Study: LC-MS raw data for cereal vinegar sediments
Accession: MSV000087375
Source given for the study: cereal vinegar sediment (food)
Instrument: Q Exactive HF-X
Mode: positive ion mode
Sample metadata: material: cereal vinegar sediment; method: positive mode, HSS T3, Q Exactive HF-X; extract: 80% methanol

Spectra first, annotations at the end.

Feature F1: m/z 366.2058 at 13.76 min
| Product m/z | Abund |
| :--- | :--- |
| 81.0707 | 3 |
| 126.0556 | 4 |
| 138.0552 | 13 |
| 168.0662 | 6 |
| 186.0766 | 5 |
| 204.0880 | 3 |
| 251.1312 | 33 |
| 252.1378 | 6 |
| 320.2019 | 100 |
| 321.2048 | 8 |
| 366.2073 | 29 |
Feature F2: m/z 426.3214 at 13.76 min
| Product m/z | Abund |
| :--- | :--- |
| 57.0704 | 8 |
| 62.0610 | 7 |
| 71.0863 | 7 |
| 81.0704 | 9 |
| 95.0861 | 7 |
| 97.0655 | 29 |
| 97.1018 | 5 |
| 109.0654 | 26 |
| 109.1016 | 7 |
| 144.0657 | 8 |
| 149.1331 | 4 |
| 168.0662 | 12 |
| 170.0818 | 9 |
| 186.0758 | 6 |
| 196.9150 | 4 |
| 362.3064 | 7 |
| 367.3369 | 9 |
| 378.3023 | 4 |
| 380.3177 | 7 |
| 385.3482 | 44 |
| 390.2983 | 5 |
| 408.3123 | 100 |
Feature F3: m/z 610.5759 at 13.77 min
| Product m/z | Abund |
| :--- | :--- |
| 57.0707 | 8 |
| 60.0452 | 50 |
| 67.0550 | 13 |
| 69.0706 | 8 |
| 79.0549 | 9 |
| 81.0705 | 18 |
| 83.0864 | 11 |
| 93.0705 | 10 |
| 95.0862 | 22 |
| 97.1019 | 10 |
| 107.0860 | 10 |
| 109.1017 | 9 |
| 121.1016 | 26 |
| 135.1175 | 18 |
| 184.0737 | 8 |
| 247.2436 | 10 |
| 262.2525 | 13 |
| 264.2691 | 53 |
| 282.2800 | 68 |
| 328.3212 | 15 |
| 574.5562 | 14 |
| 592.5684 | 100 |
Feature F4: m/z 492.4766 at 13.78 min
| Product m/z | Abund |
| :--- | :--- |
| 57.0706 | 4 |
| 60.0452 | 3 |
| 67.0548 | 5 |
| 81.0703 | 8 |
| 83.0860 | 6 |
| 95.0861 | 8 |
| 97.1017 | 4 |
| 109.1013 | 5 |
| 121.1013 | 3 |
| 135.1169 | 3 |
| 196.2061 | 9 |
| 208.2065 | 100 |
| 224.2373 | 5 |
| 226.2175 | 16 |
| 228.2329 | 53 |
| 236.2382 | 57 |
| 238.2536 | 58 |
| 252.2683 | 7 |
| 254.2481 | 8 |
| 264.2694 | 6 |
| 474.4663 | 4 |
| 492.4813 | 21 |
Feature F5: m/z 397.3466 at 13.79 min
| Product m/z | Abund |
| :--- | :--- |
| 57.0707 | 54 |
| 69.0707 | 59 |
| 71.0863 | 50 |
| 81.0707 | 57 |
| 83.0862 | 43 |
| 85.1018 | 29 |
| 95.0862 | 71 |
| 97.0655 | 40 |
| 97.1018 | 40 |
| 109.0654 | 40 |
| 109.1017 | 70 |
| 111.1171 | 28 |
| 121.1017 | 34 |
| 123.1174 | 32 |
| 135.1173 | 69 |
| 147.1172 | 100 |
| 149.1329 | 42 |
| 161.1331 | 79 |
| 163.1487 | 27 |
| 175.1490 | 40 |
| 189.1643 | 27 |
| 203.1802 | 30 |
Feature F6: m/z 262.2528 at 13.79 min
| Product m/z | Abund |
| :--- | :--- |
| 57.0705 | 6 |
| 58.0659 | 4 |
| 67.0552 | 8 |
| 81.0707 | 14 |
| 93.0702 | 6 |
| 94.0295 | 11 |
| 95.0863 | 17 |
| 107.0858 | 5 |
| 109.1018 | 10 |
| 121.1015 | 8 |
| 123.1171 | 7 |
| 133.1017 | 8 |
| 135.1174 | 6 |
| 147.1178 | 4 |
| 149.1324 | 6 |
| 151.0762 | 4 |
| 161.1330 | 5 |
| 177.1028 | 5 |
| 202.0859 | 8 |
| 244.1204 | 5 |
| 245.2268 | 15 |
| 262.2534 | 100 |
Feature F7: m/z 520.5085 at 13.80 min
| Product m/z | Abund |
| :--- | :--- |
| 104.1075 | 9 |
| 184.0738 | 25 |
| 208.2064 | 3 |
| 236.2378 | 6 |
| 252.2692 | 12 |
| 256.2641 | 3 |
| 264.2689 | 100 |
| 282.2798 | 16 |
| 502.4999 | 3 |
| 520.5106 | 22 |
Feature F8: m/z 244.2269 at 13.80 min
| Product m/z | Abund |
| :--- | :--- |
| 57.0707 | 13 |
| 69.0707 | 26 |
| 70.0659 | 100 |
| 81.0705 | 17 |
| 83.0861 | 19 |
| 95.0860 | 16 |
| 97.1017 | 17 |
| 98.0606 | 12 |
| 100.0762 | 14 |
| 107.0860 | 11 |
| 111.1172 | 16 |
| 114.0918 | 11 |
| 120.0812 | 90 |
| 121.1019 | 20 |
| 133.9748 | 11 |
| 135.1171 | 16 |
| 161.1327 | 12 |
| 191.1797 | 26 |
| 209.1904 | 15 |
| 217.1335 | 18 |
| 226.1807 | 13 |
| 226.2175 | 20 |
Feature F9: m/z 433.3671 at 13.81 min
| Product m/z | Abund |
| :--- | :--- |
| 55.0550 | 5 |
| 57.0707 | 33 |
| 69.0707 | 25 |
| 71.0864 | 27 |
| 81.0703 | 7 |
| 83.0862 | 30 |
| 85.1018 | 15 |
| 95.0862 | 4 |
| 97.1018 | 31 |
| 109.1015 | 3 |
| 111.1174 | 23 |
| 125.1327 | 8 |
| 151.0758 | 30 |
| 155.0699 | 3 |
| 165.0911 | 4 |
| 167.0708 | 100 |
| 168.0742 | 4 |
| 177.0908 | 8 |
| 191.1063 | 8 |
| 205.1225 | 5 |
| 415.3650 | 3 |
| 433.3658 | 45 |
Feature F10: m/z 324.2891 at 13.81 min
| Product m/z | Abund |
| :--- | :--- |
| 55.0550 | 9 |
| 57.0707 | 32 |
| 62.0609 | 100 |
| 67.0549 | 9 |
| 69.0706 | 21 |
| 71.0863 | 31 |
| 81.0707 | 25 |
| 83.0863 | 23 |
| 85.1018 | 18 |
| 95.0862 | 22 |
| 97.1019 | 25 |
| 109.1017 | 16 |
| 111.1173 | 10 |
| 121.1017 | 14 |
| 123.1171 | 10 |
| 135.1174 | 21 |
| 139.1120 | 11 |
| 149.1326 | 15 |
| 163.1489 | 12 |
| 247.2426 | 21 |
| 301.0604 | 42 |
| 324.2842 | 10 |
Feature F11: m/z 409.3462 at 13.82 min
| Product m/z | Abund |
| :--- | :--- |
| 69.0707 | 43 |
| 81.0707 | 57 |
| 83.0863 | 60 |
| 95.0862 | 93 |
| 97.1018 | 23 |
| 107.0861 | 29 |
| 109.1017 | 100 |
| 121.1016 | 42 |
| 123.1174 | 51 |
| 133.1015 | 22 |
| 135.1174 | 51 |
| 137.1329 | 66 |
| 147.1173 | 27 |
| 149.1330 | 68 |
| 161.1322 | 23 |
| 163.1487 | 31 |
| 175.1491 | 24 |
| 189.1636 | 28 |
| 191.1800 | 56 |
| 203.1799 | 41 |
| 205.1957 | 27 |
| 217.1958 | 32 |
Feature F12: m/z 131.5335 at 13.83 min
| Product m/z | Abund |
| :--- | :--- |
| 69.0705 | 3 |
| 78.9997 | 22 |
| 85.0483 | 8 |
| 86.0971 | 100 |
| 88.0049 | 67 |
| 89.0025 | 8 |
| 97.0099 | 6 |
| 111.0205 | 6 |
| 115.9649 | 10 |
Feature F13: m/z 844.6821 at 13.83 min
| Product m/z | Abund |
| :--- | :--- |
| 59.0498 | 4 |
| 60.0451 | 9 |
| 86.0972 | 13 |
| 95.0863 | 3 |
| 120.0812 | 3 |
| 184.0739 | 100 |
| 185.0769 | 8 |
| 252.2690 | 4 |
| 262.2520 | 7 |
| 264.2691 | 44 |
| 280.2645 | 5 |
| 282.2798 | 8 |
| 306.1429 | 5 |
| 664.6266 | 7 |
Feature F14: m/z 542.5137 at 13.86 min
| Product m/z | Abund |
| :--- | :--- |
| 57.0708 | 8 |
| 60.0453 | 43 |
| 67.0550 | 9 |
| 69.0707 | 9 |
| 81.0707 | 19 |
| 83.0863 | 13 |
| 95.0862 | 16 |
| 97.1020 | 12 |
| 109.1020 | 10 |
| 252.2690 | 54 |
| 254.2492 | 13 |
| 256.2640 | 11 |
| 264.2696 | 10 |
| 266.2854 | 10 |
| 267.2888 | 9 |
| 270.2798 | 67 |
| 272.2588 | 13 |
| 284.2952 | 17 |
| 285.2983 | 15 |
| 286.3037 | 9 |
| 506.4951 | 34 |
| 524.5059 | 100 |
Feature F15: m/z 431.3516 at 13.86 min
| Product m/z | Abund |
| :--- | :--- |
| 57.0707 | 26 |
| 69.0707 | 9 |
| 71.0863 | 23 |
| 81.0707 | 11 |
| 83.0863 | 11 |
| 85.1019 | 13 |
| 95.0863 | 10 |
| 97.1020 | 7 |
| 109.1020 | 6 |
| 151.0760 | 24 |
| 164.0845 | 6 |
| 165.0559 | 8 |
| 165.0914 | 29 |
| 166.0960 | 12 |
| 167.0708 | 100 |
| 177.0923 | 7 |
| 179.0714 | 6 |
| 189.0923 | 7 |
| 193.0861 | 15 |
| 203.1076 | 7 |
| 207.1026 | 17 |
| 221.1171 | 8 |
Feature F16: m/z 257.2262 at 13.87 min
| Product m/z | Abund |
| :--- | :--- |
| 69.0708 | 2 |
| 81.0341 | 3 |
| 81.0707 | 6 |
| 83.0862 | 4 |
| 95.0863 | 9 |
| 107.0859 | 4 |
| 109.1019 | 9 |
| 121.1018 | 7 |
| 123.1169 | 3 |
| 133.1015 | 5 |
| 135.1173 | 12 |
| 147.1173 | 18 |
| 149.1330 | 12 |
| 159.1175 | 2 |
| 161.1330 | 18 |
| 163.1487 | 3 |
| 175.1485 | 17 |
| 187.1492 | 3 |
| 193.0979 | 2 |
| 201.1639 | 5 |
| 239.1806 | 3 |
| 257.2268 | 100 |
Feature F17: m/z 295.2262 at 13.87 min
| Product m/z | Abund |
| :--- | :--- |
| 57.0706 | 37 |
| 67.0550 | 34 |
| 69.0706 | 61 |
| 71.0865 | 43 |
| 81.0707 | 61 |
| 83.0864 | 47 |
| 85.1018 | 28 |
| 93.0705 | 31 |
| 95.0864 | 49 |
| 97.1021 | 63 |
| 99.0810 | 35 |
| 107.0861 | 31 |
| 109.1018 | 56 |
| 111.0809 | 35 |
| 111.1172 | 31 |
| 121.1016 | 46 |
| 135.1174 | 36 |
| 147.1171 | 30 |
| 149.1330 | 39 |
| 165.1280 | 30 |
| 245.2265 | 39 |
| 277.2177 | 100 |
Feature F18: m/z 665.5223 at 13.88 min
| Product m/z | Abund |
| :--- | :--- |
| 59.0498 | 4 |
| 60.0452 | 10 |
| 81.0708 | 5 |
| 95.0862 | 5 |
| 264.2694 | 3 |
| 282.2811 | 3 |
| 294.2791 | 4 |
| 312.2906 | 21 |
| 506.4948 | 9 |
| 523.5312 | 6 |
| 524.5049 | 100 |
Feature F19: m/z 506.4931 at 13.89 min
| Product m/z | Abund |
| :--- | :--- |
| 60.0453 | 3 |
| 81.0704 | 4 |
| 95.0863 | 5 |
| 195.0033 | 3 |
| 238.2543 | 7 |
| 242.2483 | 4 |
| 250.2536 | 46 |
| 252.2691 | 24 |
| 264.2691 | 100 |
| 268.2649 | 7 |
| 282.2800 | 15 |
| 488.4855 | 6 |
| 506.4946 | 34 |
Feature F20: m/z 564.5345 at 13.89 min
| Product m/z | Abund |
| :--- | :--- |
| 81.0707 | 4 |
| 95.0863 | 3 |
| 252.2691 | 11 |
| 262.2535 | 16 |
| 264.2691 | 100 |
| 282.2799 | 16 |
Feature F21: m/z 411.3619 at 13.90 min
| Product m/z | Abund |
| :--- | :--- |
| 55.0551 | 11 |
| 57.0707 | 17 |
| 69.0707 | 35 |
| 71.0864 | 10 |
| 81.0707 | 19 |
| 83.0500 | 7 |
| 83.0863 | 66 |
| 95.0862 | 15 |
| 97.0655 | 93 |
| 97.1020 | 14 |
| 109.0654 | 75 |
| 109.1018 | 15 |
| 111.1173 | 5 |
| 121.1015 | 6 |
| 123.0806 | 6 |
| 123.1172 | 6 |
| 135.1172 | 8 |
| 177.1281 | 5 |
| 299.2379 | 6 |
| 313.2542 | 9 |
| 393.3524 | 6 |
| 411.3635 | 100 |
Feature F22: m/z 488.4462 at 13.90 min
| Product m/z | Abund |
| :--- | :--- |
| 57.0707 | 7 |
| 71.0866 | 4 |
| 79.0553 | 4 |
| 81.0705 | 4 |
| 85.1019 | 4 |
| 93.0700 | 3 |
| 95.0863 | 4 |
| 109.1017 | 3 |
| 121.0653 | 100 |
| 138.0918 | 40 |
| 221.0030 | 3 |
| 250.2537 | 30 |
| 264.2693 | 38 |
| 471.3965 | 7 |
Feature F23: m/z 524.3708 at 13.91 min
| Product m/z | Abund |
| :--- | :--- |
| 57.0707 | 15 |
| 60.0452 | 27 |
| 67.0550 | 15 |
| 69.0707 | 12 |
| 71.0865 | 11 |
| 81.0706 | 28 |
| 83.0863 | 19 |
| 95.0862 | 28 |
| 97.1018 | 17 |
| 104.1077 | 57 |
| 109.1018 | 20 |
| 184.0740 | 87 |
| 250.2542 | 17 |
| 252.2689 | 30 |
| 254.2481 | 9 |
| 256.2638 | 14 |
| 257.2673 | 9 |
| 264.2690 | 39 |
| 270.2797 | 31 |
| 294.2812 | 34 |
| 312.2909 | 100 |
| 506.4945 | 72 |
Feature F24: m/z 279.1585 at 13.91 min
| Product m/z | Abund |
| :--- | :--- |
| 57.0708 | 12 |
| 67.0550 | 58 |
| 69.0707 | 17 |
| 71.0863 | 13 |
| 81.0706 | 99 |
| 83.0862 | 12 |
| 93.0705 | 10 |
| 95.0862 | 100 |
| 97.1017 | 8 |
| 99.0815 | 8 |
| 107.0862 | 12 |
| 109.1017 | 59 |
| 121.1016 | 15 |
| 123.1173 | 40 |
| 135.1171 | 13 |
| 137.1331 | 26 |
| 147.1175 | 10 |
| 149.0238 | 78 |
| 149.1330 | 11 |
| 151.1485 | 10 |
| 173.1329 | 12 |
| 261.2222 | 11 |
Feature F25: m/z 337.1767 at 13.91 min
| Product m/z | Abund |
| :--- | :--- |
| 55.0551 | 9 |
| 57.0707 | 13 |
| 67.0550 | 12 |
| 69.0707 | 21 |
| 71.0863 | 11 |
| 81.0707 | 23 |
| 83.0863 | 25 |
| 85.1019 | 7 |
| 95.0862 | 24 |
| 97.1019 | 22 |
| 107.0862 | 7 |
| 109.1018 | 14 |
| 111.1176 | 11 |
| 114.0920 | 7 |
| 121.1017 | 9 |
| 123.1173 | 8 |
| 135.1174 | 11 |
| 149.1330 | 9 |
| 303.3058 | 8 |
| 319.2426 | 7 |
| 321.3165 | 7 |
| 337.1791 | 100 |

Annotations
F1 (366.2058): Likely formula C23H27NO3 ([M+H]+, ion C23H28NO3+).
Annotated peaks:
126.0556 C6H8NO2+
138.0552 C7H8NO2+
168.0662 C8H10NO3+
251.1312 C17H17NO+•
320.2019 C22H26NO+
366.2073 C23H28NO3+ (precursor)
F2 (426.3214): Ion formula C24H44NO5+; adduct and structure open.
Annotated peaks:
57.0704 C4H9+
62.0610 C2H8NO+
71.0863 C5H11+
81.0704 C6H9+
95.0861 C7H11+
97.0655 C6H9O+
97.1018 C7H13+
109.0654 C7H9O+
109.1016 C8H13+
144.0657 C6H10NO3+
168.0662 C8H10NO3+
170.0818 C8H12NO3+
362.3064 C23H40NO2+
378.3023 C23H40NO3+
380.3177 C23H42NO3+
408.3123 C24H42NO4+
F3 (610.5759): [M+H]+ of Cer 38:1;O3, C38H75NO4.
Annotated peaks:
57.0707 C4H9+
60.0452 C2H6NO+
67.0550 C5H7+
69.0706 C5H9+
79.0549 C6H7+
81.0705 C6H9+
83.0864 C6H11+
93.0705 C7H9+
95.0862 C7H11+
97.1019 C7H13+
107.0860 C8H11+
109.1017 C8H13+
121.1016 C9H13+
135.1175 C10H15+
247.2436 C18H31+
264.2691 C18H34N+
282.2800 C18H36NO+
574.5562 C38H72NO2+
592.5684 C38H74NO3+
F4 (492.4766): Ion formula C32H62NO2+; adduct and structure open. Likely class: Sphingolipids.
Annotated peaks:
67.0548 C5H7+
81.0703 C6H9+
83.0860 C6H11+
95.0861 C7H11+
97.1017 C7H13+
109.1013 C8H13+
196.2061 C13H26N+
208.2065 C14H26N+
224.2373 C15H30N+
226.2175 C14H28NO+
228.2329 C14H30NO+
236.2382 C16H30N+
238.2536 C16H32N+
254.2481 C16H32NO+
264.2694 C18H34N+
492.4813 C32H62NO2+ (precursor)
F5 (397.3466): Ion formula C28H45O+; adduct and structure open. Likely class: Steroids and steroid derivatives.
Annotated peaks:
57.0707 C4H9+
69.0707 C5H9+
71.0863 C5H11+
81.0707 C6H9+
83.0862 C6H11+
85.1018 C6H13+
95.0862 C7H11+
97.0655 C6H9O+
97.1018 C7H13+
109.0654 C7H9O+
109.1017 C8H13+
111.1171 C8H15+
121.1017 C9H13+
123.1174 C9H15+
135.1173 C10H15+
147.1172 C11H15+
149.1329 C11H17+
161.1331 C12H17+
163.1487 C12H19+
175.1490 C13H19+
189.1643 C14H21+
203.1802 C15H23+
F6 (262.2528): Ion formula C18H32N+; adduct and structure open. Possibly formed in the source.
Annotated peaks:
57.0705 C4H9+
58.0659 C3H8N+
67.0552 C5H7+
81.0707 C6H9+
93.0702 C7H9+
95.0863 C7H11+
107.0858 C8H11+
109.1018 C8H13+
121.1015 C9H13+
123.1171 C9H15+
133.1017 C10H13+
135.1174 C10H15+
147.1178 C11H15+
149.1324 C11H17+
161.1330 C12H17+
245.2268 C18H29+
262.2534 C18H32N+ (precursor)
F7 (520.5085): Ion formula C34H66NO2+; adduct and structure open. Likely class: Sphingolipids.
Annotated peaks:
104.1075 C5H14NO+
236.2378 C16H30N+
252.2692 C17H34N+
264.2689 C18H34N+
282.2798 C18H36NO+
520.5106 C34H66NO2+ (precursor)
F8 (244.2269): Ion formula C14H30NO2+; adduct and structure open.
Annotated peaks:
57.0707 C4H9+
69.0707 C5H9+
81.0705 C6H9+
83.0861 C6H11+
95.0860 C7H11+
97.1017 C7H13+
107.0860 C8H11+
111.1172 C8H15+
121.1019 C9H13+
191.1797 C14H23+
209.1904 C14H25O+
226.2175 C14H28NO+
F9 (433.3671): C28H49O3+ fits the precursor and fragments; [M+H]+ of C28H48O3. Structure not assigned.
Annotated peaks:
55.0550 C4H7+
57.0707 C4H9+
69.0707 C5H9+
71.0864 C5H11+
81.0703 C6H9+
83.0862 C6H11+
85.1018 C6H13+
95.0862 C7H11+
97.1018 C7H13+
111.1174 C8H15+
125.1327 C9H17+
151.0758 C9H11O2+
167.0708 C9H11O3+
205.1225 C13H17O2+
433.3658 C28H49O3+ (precursor)
F10 (324.2891): Lipid: NAE 18:2 (C20H37NO2, [M+H]+).
Annotated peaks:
55.0550 C4H7+
57.0707 C4H9+
62.0609 C2H8NO+
67.0549 C5H7+
69.0706 C5H9+
71.0863 C5H11+
81.0707 C6H9+
83.0863 C6H11+
85.1018 C6H13+
95.0862 C7H11+
97.1019 C7H13+
109.1017 C8H13+
111.1173 C8H15+
121.1017 C9H13+
123.1171 C9H15+
135.1174 C10H15+
139.1120 C9H15O+
149.1326 C11H17+
163.1489 C12H19+
247.2426 C18H31+
F11 (409.3462): Tentative composition C29H45O+.
Annotated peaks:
69.0707 C5H9+
81.0707 C6H9+
83.0863 C6H11+
95.0862 C7H11+
97.1018 C7H13+
107.0861 C8H11+
109.1017 C8H13+
121.1016 C9H13+
123.1174 C9H15+
133.1015 C10H13+
135.1174 C10H15+
137.1329 C10H17+
147.1173 C11H15+
149.1330 C11H17+
161.1322 C12H17+
163.1487 C12H19+
175.1491 C13H19+
189.1636 C14H21+
191.1800 C14H23+
203.1799 C15H23+
205.1957 C15H25+
217.1958 C16H25+
F12 (131.5335): Not annotated.
F13 (844.6821): PC 40:1, C48H94NO8P, [M+H]+; phosphatidylcholine by its class-specific fragments.
Annotated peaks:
59.0498 C3H7O+
60.0451 C2H6NO+
86.0972 C5H12N+
184.0739 C5H15NO4P+
264.2691 C18H34N+
280.2645 C18H34NO+
282.2798 C18H36NO+
664.6266 C42H82NO4+
F14 (542.5137): Likely formula C33H67NO4 ([M+H]+, ion C33H68NO4+). Likely class: Sphingolipids.
Annotated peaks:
57.0708 C4H9+
60.0453 C2H6NO+
67.0550 C5H7+
69.0707 C5H9+
81.0707 C6H9+
83.0863 C6H11+
95.0862 C7H11+
97.1020 C7H13+
109.1020 C8H13+
252.2690 C17H34N+
254.2492 C16H32NO+
256.2640 C16H34NO+
264.2696 C18H34N+
266.2854 C18H36N+
270.2798 C17H36NO+
272.2588 C16H34NO2+
284.2952 C18H38NO+
506.4951 C33H64NO2+
524.5059 C33H66NO3+
F15 (431.3516): Ion formula C28H47O3+; adduct and structure open. Likely class: Prenol lipids.
Annotated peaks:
57.0707 C4H9+
69.0707 C5H9+
71.0863 C5H11+
81.0707 C6H9+
83.0863 C6H11+
85.1019 C6H13+
95.0863 C7H11+
97.1020 C7H13+
109.1020 C8H13+
151.0760 C9H11O2+
165.0559 C9H9O3+
165.0914 C10H13O2+
167.0708 C9H11O3+
177.0923 C11H13O2+
179.0714 C10H11O3+
189.0923 C12H13O2+
193.0861 C11H13O3+
203.1076 C13H15O2+
207.1026 C12H15O3+
F16 (257.2262): Ion formula C19H29+; adduct and structure open. Likely class: Steroids and steroid derivatives.
Annotated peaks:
69.0708 C5H9+
81.0707 C6H9+
83.0862 C6H11+
95.0863 C7H11+
107.0859 C8H11+
109.1019 C8H13+
121.1018 C9H13+
123.1169 C9H15+
133.1015 C10H13+
135.1173 C10H15+
147.1173 C11H15+
149.1330 C11H17+
159.1175 C12H15+
161.1330 C12H17+
163.1487 C12H19+
175.1485 C13H19+
187.1492 C14H19+
201.1639 C15H21+
257.2268 C19H29+ (precursor)
Ranked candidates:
17% Androstane-3,17-diol, CC12CCC3C(CCC4CC(O)CCC43C)C1CCC2O as [M+H-2H2O]+
9% CC12CCCC1C1CC=C3CC(O)CCC3(C)C1CC2 as [M+H-H2O]+
9% CC12CCCC=C1CCC1C2CCC2(C)C(O)CCC12 as [M+H-H2O]+
65% none of these
F17 (295.2262): Level 3: C18H30O3 | [M+H]+ | FA 18:3;O or isomer.
Annotated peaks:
57.0706 C4H9+
67.0550 C5H7+
69.0706 C5H9+
71.0865 C5H11+
81.0707 C6H9+
83.0864 C6H11+
85.1018 C6H13+
93.0705 C7H9+
95.0864 C7H11+
97.1021 C7H13+
99.0810 C6H11O+
107.0861 C8H11+
109.1018 C8H13+
121.1016 C9H13+
135.1174 C10H15+
147.1171 C11H15+
149.1330 C11H17+
165.1280 C11H17O+
277.2177 C18H29O2+
F18 (665.5223): Likely formula C35H73N2O7P ([M+H]+, ion C35H74N2O7P+). Likely class: Organic phosphoric acids and derivatives.
Annotated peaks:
59.0498 C3H7O+
60.0452 C2H6NO+
81.0708 C6H9+
95.0862 C7H11+
312.2906 C19H38NO2+
506.4948 C33H64NO2+
524.5049 C33H66NO3+
F19 (506.4931): Ion formula C33H64NO2+; adduct and structure open. Likely class: Sphingolipids.
Annotated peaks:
81.0704 C6H9+
95.0863 C7H11+
238.2543 C16H32N+
242.2483 C15H32NO+
250.2536 C17H32N+
252.2691 C17H34N+
264.2691 C18H34N+
268.2649 C17H34NO+
282.2800 C18H36NO+
488.4855 C33H62NO+
506.4946 C33H64NO2+ (precursor)
F20 (564.5345): ceramide; Cer 18:1;O2/18:1; C36H69NO3; [M+H]+.
Annotated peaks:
252.2691 C17H34N+
262.2535 C18H32N+
264.2691 C18H34N+
282.2799 C18H36NO+
F21 (411.3619): Likely formula C29H46O ([M+H]+, ion C29H47O+). Likely class: Steroids and steroid derivatives.
Annotated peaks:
55.0551 C4H7+
57.0707 C4H9+
69.0707 C5H9+
71.0864 C5H11+
81.0707 C6H9+
83.0500 C5H7O+
83.0863 C6H11+
95.0862 C7H11+
97.0655 C6H9O+
97.1020 C7H13+
109.0654 C7H9O+
109.1018 C8H13+
111.1173 C8H15+
121.1015 C9H13+
123.0806 C8H11O+
123.1172 C9H15+
135.1172 C10H15+
177.1281 C12H17O+
299.2379 C21H31O+
313.2542 C22H33O+
393.3524 C29H45+
411.3635 C29H47O+ (precursor)
Ranked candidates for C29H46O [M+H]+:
21% Stigmasta-4,22-dien-3-one, CCC(C=CC(C)C1CCC2C3CCC4=CC(=O)CCC4(C)C3CCC12C)C(C)C
3% C=C(CCC(C)C1CCC2C3CCC4=CC(=O)CCC4(C)C3CCC12C)C(C)CC
76% none of these
F22 (488.4462): [M+H-H2O]+ of Cer 32:3;O2, C32H59NO3 (rule-based lipid annotation).
Annotated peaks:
57.0707 C4H9+
85.1019 C6H13+
95.0863 C7H11+
121.0653 C8H9O+
138.0918 C8H12NO+
250.2537 C17H32N+
264.2693 C18H34N+
F23 (524.3708): Level 3: LPC 18:0 | C26H54NO7P | [M+H]+. The spectrum gives chain length, not branching or attachment site.
Annotated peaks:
57.0707 C4H9+
60.0452 C2H6NO+
67.0550 C5H7+
69.0707 C5H9+
71.0865 C5H11+
81.0706 C6H9+
83.0863 C6H11+
95.0862 C7H11+
97.1018 C7H13+
104.1077 C5H14NO+
109.1018 C8H13+
184.0740 C5H15NO4P+
250.2542 C17H32N+
252.2689 C17H34N+
254.2481 C16H32NO+
256.2638 C16H34NO+
264.2690 C18H34N+
270.2797 C17H36NO+
294.2812 C19H36NO+
312.2909 C19H38NO2+
F24 (279.1585): Likely formula C16H22O4 ([M+H]+, ion C16H23O4+).
Annotated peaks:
57.0708 C4H9+
67.0550 C5H7+
69.0707 C5H9+
71.0863 C5H11+
81.0706 C6H9+
83.0862 C6H11+
93.0705 C7H9+
95.0862 C7H11+
97.1017 C7H13+
99.0815 C6H11O+
107.0862 C8H11+
109.1017 C8H13+
121.1016 C9H13+
123.1173 C9H15+
135.1171 C10H15+
137.1331 C10H17+
147.1175 C11H15+
149.0238 C8H5O3+
149.1330 C11H17+
151.1485 C11H19+
173.1329 C13H17+
F25 (337.1767): Likely formula C20H26O3 ([M+Na]+, ion C20H26NaO3+).
Annotated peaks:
55.0551 C4H7+
57.0707 C4H9+
67.0550 C5H7+
69.0707 C5H9+
71.0863 C5H11+
81.0707 C6H9+
83.0863 C6H11+
85.1019 C6H13+
95.0862 C7H11+
97.1019 C7H13+
107.0862 C8H11+
109.1018 C8H13+
111.1176 C8H15+
121.1017 C9H13+
123.1173 C9H15+
135.1174 C10H15+
149.1330 C11H17+
337.1791 C20H26NaO3+ (precursor)
